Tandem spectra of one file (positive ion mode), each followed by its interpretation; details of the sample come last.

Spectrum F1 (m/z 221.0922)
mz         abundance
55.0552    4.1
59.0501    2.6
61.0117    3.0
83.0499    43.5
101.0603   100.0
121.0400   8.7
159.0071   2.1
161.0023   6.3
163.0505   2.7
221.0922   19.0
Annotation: C11H13N2O3+; most likely C11H12N2O3 as [M+H]+. No structure assigned. Observed at 28 s.

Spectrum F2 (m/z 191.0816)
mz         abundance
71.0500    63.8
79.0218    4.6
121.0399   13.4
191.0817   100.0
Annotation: C10H11N2O2+; most likely C10H10N2O2 as [M+H]+. No structure assigned. Observed at 37 s.

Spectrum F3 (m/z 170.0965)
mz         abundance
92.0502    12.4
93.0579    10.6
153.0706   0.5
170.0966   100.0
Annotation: Ion formula C12H12N+; adduct and structure open. Likely class: Benzene and substituted derivatives. Observed at 6 s.

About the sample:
Species: Mallotus paniculatus
Acquired on: Q Exactive
This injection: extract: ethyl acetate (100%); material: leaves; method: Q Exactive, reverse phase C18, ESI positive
Data set: sdiv ecometabolomics toydataset
Keywords: ecometabolomics
